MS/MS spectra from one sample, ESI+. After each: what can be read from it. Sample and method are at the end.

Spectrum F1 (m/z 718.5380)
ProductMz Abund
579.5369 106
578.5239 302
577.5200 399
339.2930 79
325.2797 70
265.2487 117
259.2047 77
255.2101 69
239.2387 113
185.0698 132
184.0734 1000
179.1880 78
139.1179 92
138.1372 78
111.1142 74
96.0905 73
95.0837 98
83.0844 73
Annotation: Composition C39H77NO8P+; not identified further. Likely class: Glycerophospholipids. (p = 1.00). It comes off at 8.1 min.
Peak assignments: 579.5369: C37H71O4+ | 578.5239: C33H73NO4P+ | 577.5200: C37H69O4+ | 259.2047: C18H27O+ | 255.2101: C19H27+ | 83.0844: C6H11+

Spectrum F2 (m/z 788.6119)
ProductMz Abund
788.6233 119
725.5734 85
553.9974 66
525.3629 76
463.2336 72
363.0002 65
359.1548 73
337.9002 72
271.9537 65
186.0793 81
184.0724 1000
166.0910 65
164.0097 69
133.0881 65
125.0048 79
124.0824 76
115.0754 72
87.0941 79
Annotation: phosphatidylcholine; PC 36:1; C44H86NO8P; [M+H]+. It comes off at 12.4 min.
Peak assignments: 164.0097: C4H7NO4P+ | 115.0754: C6H11O2+

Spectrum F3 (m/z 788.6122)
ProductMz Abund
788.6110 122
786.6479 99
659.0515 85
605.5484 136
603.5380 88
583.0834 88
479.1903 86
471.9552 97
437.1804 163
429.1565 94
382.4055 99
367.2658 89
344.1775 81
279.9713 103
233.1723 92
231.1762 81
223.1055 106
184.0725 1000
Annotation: Level 3: PC 36:1 | C44H86NO8P | [M+H]+. It comes off at 6.5 min.
Peak assignments: 788.6110: precursor | 605.5484: C39H73O4+ | 382.4055: C25H52NO+ | 233.1723: C12H25O4+

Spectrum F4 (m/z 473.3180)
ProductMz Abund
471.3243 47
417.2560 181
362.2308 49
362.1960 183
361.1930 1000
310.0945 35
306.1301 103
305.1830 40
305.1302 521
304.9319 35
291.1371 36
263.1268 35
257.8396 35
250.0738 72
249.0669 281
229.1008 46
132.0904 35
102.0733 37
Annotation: Ion C29H46O3P+, likely [M+H]+ of C29H45O3P; structure open. Likely class: Benzene and substituted derivatives. (p = 0.91). It comes off at 9.8 min.
Ranked candidates for C29H45O3P [M+H]+: CC(C)(C)c1ccc(OP(C)(=O)Oc2ccc(C(C)(C)C)cc2C(C)(C)C)c(C(C)(C)C)c1: 0.25 | bis(2,4-ditert-butylphenyl) methyl phosphite, COP(Oc1ccc(C(C)(C)C)cc1C(C)(C)C)Oc1ccc(C(C)(C)C)cc1C(C)(C)C: 0.14 | Cc1cc(C(C)(C)C)c(OP(O)Oc2ccc(C(C)(C)C)cc2C(C)(C)C)c(C(C)(C)C)c1: 0.11 | other: 0.50
Peak assignments: 417.2560: C25H38O3P+ loss of C4H8 | 361.1930: C21H30O3P+ | 305.1302: C17H22O3P+ | 229.1008: C18H13+

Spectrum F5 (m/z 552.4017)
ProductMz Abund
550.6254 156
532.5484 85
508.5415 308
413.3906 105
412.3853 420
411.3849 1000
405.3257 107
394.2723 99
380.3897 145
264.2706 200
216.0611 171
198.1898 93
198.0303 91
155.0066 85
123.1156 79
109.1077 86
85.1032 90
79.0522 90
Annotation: Lipid: LPE 23:0 (C28H58NO7P, [M+H]+). It comes off at 9.4 min.
Peak assignments: 411.3849: C26H51O3+ | 394.2723: C19H41NO5P+ | 380.3897: C25H50NO+ | 216.0611: C5H15NO6P+ | 198.0303: C8H9NO3P+ | 123.1156: C9H15+

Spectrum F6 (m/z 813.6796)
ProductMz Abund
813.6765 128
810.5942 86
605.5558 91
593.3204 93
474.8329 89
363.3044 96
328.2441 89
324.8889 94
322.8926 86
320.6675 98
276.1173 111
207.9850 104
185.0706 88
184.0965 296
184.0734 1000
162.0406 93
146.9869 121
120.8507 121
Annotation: sphingomyelin; SM 42:2;O2; C47H93N2O6P; [M+H]+. It comes off at 13.4 min.
Peak assignments: 813.6765: precursor | 363.3044: C27H39+ | 184.0965: C9H14NO3+

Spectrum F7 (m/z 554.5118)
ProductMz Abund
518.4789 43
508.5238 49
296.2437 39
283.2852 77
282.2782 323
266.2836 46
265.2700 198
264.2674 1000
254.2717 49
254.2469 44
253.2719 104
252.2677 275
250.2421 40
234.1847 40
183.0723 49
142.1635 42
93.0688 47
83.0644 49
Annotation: Ion C34H68NO4+, likely [M+H]+ of C34H67NO4; structure open. (p = 0.94). It comes off at 11.9 min.
Peak assignments: 282.2782: C18H36NO+ | 266.2836: C18H36N+ | 264.2674: C18H34N+ | 254.2469: C16H32NO+ | 252.2677: C17H34N+ | 234.1847: C15H24NO+ | 93.0688: C7H9+

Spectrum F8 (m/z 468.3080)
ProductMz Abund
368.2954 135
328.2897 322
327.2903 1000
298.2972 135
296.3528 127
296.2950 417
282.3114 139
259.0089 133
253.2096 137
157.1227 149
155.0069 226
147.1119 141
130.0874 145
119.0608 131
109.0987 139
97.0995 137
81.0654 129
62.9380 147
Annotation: LPE 17:0, C22H46NO7P, [M+H]+; lysophosphatidylethanolamine by its class-specific fragments. It comes off at 7.0 min.
Peak assignments: 327.2903: C20H39O3+ | 296.2950: C19H38NO+ | 157.1227: C9H17O2+ | 97.0995: C7H13+

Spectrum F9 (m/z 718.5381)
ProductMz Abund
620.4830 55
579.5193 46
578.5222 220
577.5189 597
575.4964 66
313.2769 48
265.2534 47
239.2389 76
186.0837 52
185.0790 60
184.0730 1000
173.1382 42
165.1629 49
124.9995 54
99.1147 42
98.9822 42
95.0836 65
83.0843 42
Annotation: Composition C39H77NO8P+; not identified further. Likely class: Glycerophospholipids. (p = 0.98). It comes off at 10.0 min.
Peak assignments: 577.5189: C37H69O4+ | 265.2534: C18H33O+ | 165.1629: C12H21+ | 124.9995: C2H6O4P+ | 83.0843: C6H11+

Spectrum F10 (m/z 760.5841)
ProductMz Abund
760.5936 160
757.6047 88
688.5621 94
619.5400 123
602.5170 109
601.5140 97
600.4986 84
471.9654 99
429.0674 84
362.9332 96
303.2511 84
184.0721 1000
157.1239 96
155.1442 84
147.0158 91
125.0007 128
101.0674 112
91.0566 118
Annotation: Fragments are those of a phosphatidylcholine. Mass fits PC 34:1, C42H82NO8P, as [M+H]+. It comes off at 12.4 min.
Peak assignments: 688.5621: C39H79NO6P+ loss of C3H4O2 | 619.5400: C36H76O5P+ | 303.2511: C17H35O4+ | 125.0007: C2H6O4P+

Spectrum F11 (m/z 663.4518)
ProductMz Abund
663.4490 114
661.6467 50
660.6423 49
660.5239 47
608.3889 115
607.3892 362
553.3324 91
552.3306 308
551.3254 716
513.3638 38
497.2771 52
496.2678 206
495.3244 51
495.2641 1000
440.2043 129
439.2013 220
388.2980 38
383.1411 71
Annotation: Tentative: Tris(2,4-di-tert-butylphenyl)phosphate (C42H63O4P, [M+H]+), CC(C)(C)c1ccc(OP(=O)(Oc2ccc(C(C)(C)C)cc2C(C)(C)C)Oc2ccc(C(C)(C)C)cc2C(C)(C)C)c(C(C)(C)C)c1, or a close isomer. Belongs to Organic acids and derivatives > Organic phosphoric acids and derivatives. It comes off at 12.9 min.
Peak assignments: 663.4490: precursor | 607.3892: C38H56O4P+ loss of C4H8 | 551.3254: C34H48O4P+ | 497.2771: C30H42O4P+ | 495.2641: C30H40O4P+ | 439.2013: C26H32O4P+ | 383.1411: C22H24O4P+

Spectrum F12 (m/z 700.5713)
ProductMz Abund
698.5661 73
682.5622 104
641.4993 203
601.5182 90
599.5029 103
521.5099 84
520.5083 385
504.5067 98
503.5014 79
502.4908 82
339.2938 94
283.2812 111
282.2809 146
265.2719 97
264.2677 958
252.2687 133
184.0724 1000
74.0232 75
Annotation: Fragments are those of a hexosylceramide. Mass fits HexCer 18:1;O2/16:0, C40H77NO8, as [M+H]+. It comes off at 10.9 min.
Peak assignments: 682.5622: C40H76NO7+ loss of H2O | 641.4993: C37H69O8+ loss of C3H9N | 601.5182: C39H69O4+ loss of CH9NO4 | 599.5029: C39H67O4+ | 520.5083: C34H66NO2+ | 264.2677: C18H34N+ | 252.2687: C17H34N+ | 74.0232: C2H4NO2+

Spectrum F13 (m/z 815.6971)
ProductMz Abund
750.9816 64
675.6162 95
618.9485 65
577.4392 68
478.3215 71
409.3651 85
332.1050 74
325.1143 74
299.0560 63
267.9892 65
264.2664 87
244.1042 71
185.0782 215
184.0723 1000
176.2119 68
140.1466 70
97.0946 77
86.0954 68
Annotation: sphingomyelin; SM 42:1;O2; C47H95N2O6P; [M+H]+. It comes off at 7.2 min.
Peak assignments: 409.3651: C26H49O3+ | 264.2664: C18H34N+ | 86.0954: C5H12N+

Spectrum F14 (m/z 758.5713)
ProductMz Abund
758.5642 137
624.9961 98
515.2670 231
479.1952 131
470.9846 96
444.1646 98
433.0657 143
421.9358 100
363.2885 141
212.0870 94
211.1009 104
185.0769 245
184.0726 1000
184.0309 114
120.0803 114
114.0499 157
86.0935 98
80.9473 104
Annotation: Lipid: PC 34:2 (C42H80NO8P, [M+H]+). It comes off at 6.4 min.
Peak assignments: 758.5642: precursor | 363.2885: C23H39O3+ | 120.0803: C8H10N+

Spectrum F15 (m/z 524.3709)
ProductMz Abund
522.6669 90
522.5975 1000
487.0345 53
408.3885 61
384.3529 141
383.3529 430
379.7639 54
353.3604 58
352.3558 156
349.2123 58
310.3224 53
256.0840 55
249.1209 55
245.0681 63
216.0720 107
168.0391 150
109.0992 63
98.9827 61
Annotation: [M+H]+ of LPE 21:0, C26H54NO7P (rule-based lipid annotation). It comes off at 8.5 min.
Peak assignments: 383.3529: C24H47O3+ | 352.3558: C23H46NO+ | 349.2123: C17H34O5P+ | 98.9827: H4O4P+

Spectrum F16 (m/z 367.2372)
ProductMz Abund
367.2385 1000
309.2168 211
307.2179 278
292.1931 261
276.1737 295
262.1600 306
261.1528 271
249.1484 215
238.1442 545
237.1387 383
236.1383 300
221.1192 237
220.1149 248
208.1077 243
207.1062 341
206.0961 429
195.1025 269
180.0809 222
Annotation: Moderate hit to Fumigaclavine C, O=C(C)OC1C(C)CN(C)C2Cc3c(C(C)(C)C=C)[nH]c4cccc(c34)C12; C23H30N2O2 as [M+H]+. The formula is firmer than the structure. Belongs to Ergoline and derivatives. It comes off at 4.6 min.
Peak assignments: 367.2385: precursor | 307.2179: C21H27N2+ loss of C2H4O2 | 276.1737: C20H22N+ loss of C3H9NO2 | 262.1600: C19H20N+ | 237.1387: C16H17N2+ | 206.0961: C15H12N+ | 180.0809: C13H10N+

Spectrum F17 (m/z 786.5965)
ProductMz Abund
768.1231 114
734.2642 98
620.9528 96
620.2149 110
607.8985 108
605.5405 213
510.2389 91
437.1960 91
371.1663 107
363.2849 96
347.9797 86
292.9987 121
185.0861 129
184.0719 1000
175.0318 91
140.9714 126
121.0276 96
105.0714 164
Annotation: Lipid: PC 36:2 (C44H84NO8P, [M+H]+). Sum composition; the individual chains are not resolved. It comes off at 6.4 min.
Peak assignments: 121.0276: C7H5O2+

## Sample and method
Source given for the study: Homo sapiens
Mass spectrometer: maXis
Study design: Cultured microbial communities from cystic fibrosis sputum were grown in tubes and sectioned along an oxygen gradient. Tubes were treated with antibiotics (tobramycin) or left untreated, and sections were profiled by LC-MS.
Preparation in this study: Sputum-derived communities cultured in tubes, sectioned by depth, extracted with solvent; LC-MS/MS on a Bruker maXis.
Material: sputum culture section
Treatment: tobramycin
Data set: 3D WinCF Tubes
